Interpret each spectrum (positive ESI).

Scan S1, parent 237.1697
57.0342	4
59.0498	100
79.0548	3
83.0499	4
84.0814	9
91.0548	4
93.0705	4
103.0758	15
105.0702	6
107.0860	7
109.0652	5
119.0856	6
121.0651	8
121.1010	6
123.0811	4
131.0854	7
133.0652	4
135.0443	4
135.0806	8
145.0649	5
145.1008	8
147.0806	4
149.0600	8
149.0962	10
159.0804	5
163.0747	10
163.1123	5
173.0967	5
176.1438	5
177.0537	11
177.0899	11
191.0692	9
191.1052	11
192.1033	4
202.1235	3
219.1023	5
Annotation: C11H25O5+; most likely C11H24O5 as [M+H]+. No structure assigned. Class: Organooxygen compounds. (p = 0.94). Eluted at 182 s.
Annotated peaks: 57.0342 C3H5O+ | 59.0498 C3H7O+ | 91.0548 C7H7+ | 93.0705 C7H9+ | 103.0758 C5H11O2+ | 105.0702 C8H9+ | 107.0860 C8H11+ | 109.0652 C7H9O+ | 119.0856 C9H11+ | 121.0651 C8H9O+ | 121.1010 C9H13+ | 135.0806 C9H11O+ | 149.0962 C10H13O+ (loss of CH12O4)

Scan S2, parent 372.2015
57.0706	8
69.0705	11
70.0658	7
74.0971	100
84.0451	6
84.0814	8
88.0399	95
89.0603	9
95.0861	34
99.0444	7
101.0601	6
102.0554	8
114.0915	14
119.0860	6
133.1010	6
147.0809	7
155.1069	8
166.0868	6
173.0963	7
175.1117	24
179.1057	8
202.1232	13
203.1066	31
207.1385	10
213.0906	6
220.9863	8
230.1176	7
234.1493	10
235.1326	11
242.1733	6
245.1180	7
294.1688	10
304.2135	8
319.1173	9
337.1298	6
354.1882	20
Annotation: Tentative composition C18H30NO7+. (p = 0.90). Eluted at 183 s.
Annotated peaks: 57.0706 C4H9+ | 69.0705 C5H9+ | 70.0658 C4H8N+ | 74.0971 C4H12N+ | 84.0451 C4H6NO+ | 84.0814 C5H10N+ | 88.0399 C3H6NO2+ | 89.0603 C4H9O2+ | 95.0861 C7H11+ | 99.0444 C5H7O2+ | 101.0601 C5H9O2+ | 102.0554 C4H8NO2+ | 114.0915 C6H12NO+ | 119.0860 C9H11+ | 133.1010 C10H13+ | 147.0809 C10H11O+ | 155.1069 C9H15O2+ | 166.0868 C9H12NO2+ | 173.0963 C12H13O+ | 175.1117 C12H15O+ | 202.1232 C13H16NO+ | 203.1066 C13H15O2+ | 207.1385 C13H19O2+ | 234.1493 C14H20NO2+ | 245.1180 C15H17O3+

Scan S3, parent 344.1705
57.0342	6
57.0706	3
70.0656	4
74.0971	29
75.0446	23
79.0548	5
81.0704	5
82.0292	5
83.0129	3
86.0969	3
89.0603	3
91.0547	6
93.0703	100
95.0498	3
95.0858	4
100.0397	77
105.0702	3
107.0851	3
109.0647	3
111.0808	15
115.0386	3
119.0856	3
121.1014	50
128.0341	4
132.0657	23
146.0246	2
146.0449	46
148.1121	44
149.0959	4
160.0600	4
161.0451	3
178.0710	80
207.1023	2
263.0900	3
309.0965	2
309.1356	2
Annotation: Ion formula C16H26NO7+; adduct and structure open. (p = 0.99). Eluted at 186 s.
Annotated peaks: 57.0342 C3H5O+ | 74.0971 C4H12N+ | 75.0446 C3H7O2+ | 79.0548 C6H7+ | 81.0704 C6H9+ | 82.0292 C4H4NO+ | 91.0547 C7H7+ | 93.0703 C7H9+ | 95.0858 C7H11+ | 100.0397 C4H6NO2+ | 111.0808 C7H11O+ | 121.1014 C9H13+ | 132.0657 C5H10NO3+ | 146.0449 C5H8NO4+ | 148.1121 C10H14N+ | 178.0710 C6H12NO5+

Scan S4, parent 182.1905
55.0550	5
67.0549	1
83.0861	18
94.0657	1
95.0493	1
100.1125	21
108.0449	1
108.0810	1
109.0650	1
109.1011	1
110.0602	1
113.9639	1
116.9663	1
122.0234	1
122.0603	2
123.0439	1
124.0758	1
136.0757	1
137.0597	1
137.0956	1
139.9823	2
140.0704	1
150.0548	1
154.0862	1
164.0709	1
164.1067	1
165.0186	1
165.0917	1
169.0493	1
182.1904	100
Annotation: Ion formula C12H24N+; adduct and structure open. (p = 1.00). Eluted at 191 s.
Annotated peaks: 55.0550 C4H7+ | 83.0861 C6H11+ (loss of C6H13N) | 100.1125 C6H14N+ (loss of C6H10) | 182.1904 C12H24N+ precursor

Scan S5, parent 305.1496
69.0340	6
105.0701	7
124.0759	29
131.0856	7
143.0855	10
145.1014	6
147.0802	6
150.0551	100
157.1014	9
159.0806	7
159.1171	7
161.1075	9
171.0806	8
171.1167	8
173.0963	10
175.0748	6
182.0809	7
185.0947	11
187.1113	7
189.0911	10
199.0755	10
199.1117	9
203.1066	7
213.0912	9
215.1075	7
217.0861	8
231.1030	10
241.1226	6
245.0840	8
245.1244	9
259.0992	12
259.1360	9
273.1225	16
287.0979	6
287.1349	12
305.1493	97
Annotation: Ion formula C16H21N2O4+; adduct and structure open. This ion alone may not settle the call. (p = 0.95). Eluted at 193 s.
Annotated peaks: 69.0340 C4H5O+ | 105.0701 C8H9+ | 124.0759 C7H10NO+ | 131.0856 C10H11+ | 143.0855 C11H11+ | 145.1014 C11H13+ | 147.0802 C10H11O+ | 150.0551 C8H8NO2+ | 157.1014 C12H13+ | 159.0806 C11H11O+ | 159.1171 C12H15+ | 161.1075 C10H13N2+ | 171.0806 C12H11O+ | 171.1167 C13H15+ | 173.0963 C12H13O+ | 182.0809 C9H12NO3+ | 187.1113 C13H15O+ | 189.0911 C12H13O2+ | 199.0755 C13H11O2+ | 199.1117 C14H15O+ | 203.1066 C13H15O2+ | 213.0912 C14H13O2+ (loss of C2H8N2O2) | 215.1075 C14H15O2+ (loss of C2H6N2O2) | 217.0861 C13H13O3+ (loss of C3H8N2O) | 231.1030 C14H15O3+ (loss of C2H6N2O) | 305.1493 C16H21N2O4+ precursor

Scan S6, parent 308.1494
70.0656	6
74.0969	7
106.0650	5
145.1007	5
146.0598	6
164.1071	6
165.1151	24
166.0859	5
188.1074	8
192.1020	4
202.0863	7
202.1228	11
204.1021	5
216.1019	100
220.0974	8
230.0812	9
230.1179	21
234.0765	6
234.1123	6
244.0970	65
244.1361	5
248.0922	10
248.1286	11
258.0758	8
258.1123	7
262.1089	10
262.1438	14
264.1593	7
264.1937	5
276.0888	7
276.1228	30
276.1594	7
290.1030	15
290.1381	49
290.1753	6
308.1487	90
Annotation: Ion formula C16H22NO5+; adduct and structure open. (p = 1.00). Eluted at 194 s.
Annotated peaks: 70.0656 C4H8N+ | 74.0969 C4H12N+ | 106.0650 C7H8N+ | 145.1007 C11H13+ | 146.0598 C9H8NO+ | 164.1071 C10H14NO+ | 165.1151 C10H15NO+• | 166.0859 C9H12NO2+ | 188.1074 C12H14NO+ | 192.1020 C11H14NO2+ | 202.0863 C12H12NO2+ | 202.1228 C13H16NO+ | 204.1021 C12H14NO2+ | 216.1019 C13H14NO2+ (loss of C3H8O3) | 220.0974 C12H14NO3+ (loss of C4H8O2) | 230.0812 C13H12NO3+ (loss of C3H10O2) | 230.1179 C14H16NO2+ (loss of C2H6O3) | 234.0765 C12H12NO4+ (loss of C4H10O) | 234.1123 C13H16NO3+ (loss of C3H6O2) | 244.0970 C14H14NO3+ (loss of C2H8O2) | 248.0922 C13H14NO4+ (loss of C3H8O) | 248.1286 C14H18NO3+ (loss of C2H4O2) | 258.1123 C15H16NO3+ (loss of CH6O2) | 262.1089 C14H16NO4+ (loss of C2H6O) | 262.1438 C15H20NO3+ (loss of CH2O2) | 264.1593 C15H22NO3+ (loss of CO2) | 308.1487 C16H22NO5+ precursor

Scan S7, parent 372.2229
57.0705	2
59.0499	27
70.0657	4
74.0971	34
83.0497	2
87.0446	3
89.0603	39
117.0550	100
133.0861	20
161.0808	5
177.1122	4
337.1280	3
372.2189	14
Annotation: Ion formula C15H34NO9+; adduct and structure open. Class: Carboxylic acids and derivatives. (p = 0.99). Eluted at 196 s.
Annotated peaks: 59.0499 C3H7O+ | 89.0603 C4H9O2+ | 117.0550 C5H9O3+ | 133.0861 C6H13O3+ | 161.0808 C7H13O4+

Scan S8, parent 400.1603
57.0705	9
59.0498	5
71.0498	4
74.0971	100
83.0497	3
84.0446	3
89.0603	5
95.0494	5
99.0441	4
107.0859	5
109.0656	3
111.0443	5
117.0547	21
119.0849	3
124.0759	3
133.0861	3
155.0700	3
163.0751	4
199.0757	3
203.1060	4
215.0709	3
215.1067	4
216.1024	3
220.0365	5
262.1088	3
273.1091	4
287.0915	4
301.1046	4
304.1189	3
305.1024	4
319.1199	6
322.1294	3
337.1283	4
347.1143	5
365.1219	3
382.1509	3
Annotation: Ion formula C18H26NO9+; adduct and structure open. (p = 0.99). Eluted at 196 s.
Annotated peaks: 57.0705 C4H9+ | 59.0498 C3H7O+ | 89.0603 C4H9O2+ | 95.0494 C6H7O+ | 107.0859 C8H11+ | 111.0443 C6H7O2+ | 117.0547 C5H9O3+ | 287.0915 C16H15O5+ | 305.1024 C16H17O6+ (loss of C2H9NO3) | 337.1283 C17H21O7+ (loss of CH5NO2) | 347.1143 C18H19O7+ (loss of 2 H2O + NH3)

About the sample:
Source given for the study: environmental samples
Acquired on: Q Exactive HF
Preparation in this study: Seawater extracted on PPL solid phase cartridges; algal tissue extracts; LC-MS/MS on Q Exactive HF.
Setting: kelp forest site 2
Water position: Mid_water
Extract: PPL solid phase extraction
Material: seawater dissolved organic matter
Title: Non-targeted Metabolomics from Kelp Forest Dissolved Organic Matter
